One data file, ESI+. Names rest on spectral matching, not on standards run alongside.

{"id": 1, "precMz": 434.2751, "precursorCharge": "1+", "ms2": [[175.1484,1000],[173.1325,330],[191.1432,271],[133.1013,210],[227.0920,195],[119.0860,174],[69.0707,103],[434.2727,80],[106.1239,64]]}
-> C21H40NO8+ fits the precursor and fragments; [M+NH4]+ of C21H36O8. Structure not assigned.
Assigned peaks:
  69.0707: C5H9+
  119.0860: C9H11+
  133.1013: C10H13+
  173.1325: C13H17+
  175.1484: C13H19+
  191.1432: C13H19O+
  227.0920: C11H15O5+
  434.2727: C21H40NO8+ precursor

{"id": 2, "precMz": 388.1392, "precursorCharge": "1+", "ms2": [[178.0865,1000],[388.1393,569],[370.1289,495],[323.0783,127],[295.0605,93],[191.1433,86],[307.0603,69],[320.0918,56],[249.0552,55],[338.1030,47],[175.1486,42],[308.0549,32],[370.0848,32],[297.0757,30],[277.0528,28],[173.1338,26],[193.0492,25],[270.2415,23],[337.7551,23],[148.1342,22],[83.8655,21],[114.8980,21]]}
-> Tentative composition C20H22NO7+.
Assigned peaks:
  178.0865: C10H12NO2+
  295.0605: C17H11O5+ (C3H11NO2 lost)
  307.0603: C18H11O5+ (C2H11NO2 lost)
  320.0918: C19H14NO4+ (CH8O3 lost)
  323.0783: C18H13NO5+•
  338.1030: C19H16NO5+ (CH6O2 lost)
  370.1289: C20H20NO6+ (H2O lost)
  388.1393: C20H22NO7+ precursor

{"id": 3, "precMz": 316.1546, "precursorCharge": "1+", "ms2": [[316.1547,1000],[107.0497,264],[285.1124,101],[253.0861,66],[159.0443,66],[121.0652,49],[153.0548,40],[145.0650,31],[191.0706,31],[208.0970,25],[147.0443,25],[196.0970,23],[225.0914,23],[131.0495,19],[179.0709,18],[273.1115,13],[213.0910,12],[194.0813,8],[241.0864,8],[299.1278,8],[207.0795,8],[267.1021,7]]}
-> Ion formula C18H22NO4+; adduct and structure open. Class: Isoquinolines and derivatives.
Assigned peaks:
  107.0497: C7H7O+
  121.0652: C8H9O+ (C10H13NO3 lost)
  131.0495: C9H7O+ (C9H15NO3 lost)
  145.0650: C10H9O+ (C8H13NO3 lost)
  147.0443: C9H7O2+ (C9H15NO2 lost)
  153.0548: C8H9O3+ (C10H13NO lost)
  159.0443: C10H7O2+ (C8H15NO2 lost)
  179.0709: C10H11O3+ (C8H11NO lost)
  191.0706: C11H11O3+ (C7H11NO lost)
  196.0970: C10H14NO3+ (C8H8O lost)
  208.0970: C11H14NO3+ (C7H8O lost)
  213.0910: C14H13O2+ (C4H9NO2 lost)
  225.0914: C15H13O2+ (C3H9NO2 lost)
  253.0861: C16H13O3+ (C2H9NO lost)
  285.1124: C17H17O4+ (CH5N lost)
  316.1547: C18H22NO4+ precursor

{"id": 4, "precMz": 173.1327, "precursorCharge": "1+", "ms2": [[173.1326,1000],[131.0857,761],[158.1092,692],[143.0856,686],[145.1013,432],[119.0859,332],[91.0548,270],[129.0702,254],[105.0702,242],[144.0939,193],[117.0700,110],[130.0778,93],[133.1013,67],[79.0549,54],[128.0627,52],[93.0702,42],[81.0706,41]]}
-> Ion formula C13H17+; adduct and structure open. Possibly an in-source product of scan 1.
Assigned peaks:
  79.0549: C6H7+ (C7H10 lost)
  81.0706: C6H9+ (C7H8 lost)
  91.0548: C7H7+ (C6H10 lost)
  93.0702: C7H9+ (C6H8 lost)
  105.0702: C8H9+ (C5H8 lost)
  117.0700: C9H9+ (C4H8 lost)
  119.0859: C9H11+ (C4H6 lost)
  129.0702: C10H9+ (C3H8 lost)
  130.0778: C10H10+•
  131.0857: C10H11+ (C3H6 lost)
  133.1013: C10H13+ (C3H4 lost)
  143.0856: C11H11+ (C2H6 lost)
  144.0939: C11H12+•
  145.1013: C11H13+ (C2H4 lost)
  158.1092: C12H14+•
  173.1326: C13H17+ precursor

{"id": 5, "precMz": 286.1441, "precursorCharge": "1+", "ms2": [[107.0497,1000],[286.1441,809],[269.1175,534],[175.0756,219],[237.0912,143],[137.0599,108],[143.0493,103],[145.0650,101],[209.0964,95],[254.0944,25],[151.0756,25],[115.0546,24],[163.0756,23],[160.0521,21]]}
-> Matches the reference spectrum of Coclaurine. Formula C17H19NO3, ion [M+H]+, structure COc1cc2c(cc1O)C(Cc1ccc(O)cc1)NCC2. Belongs to Isoquinolines and derivatives.
Assigned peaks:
  107.0497: C7H7O+ hydroxybenzyl
  115.0546: C9H7+ (C8H13NO3 lost)
  137.0599: C8H9O2+ (C9H11NO lost)
  143.0493: C10H7O+ (C7H13NO2 lost)
  145.0650: C10H9O+ (C7H11NO2 lost)
  151.0756: C9H11O2+ (C8H9NO lost)
  163.0756: C10H11O2+ (C7H9NO lost)
  175.0756: C11H11O2+ (C6H9NO lost)
  209.0964: C15H13O+ (C2H7NO2 lost)
  237.0912: C16H13O2+ (CH7NO lost)
  269.1175: C17H17O3+ (NH3 lost)
  286.1441: C17H20NO3+ precursor

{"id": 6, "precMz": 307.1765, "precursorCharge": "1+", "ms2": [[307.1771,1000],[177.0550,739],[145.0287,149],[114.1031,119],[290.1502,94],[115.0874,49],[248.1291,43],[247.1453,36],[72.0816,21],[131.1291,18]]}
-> Level 2: Feruloyl agmatine | C15H22N4O3 | [M+H]+ | c1(OC)cc(C=CC(=O)NCCCCN=C(N)N)ccc1O. Class: Phenylpropanoids and polyketides > Cinnamic acids and derivatives.
Assigned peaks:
  72.0816: C4H10N+
  114.1031: C5H12N3+ from *CCCCN=C(N)N
  131.1291: C5H15N4+ from *NCCCCN=C(N)N
  145.0287: C9H5O2+ (C6H18N4O lost)
  177.0550: C10H9O3+ feruloyl acylium
  307.1771: C15H23N4O3+ precursor

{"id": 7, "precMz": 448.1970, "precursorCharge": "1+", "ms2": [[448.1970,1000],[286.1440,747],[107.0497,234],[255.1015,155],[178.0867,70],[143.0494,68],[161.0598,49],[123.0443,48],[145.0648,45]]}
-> Ion formula C23H30NO8+; adduct and structure open. Class: Isoquinolines and derivatives.
Assigned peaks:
  107.0497: C7H7O+
  123.0443: C7H7O2+
  143.0494: C10H7O+
  145.0648: C10H9O+
  161.0598: C10H9O2+
  178.0867: C10H12NO2+
  255.1015: C16H15O3+ (C7H15NO5 lost)
  286.1440: C17H20NO3+ (C6H10O5 lost)
  448.1970: C23H30NO8+ precursor

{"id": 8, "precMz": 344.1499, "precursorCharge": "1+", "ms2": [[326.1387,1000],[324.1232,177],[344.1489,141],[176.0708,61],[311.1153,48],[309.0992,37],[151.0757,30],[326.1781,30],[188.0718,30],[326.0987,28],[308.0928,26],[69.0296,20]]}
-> Tentative composition C19H22NO5+.
Assigned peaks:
  176.0708: C10H10NO2+ (C9H12O3 lost)
  326.1387: C19H20NO4+ (H2O lost)
  344.1489: C19H22NO5+ precursor
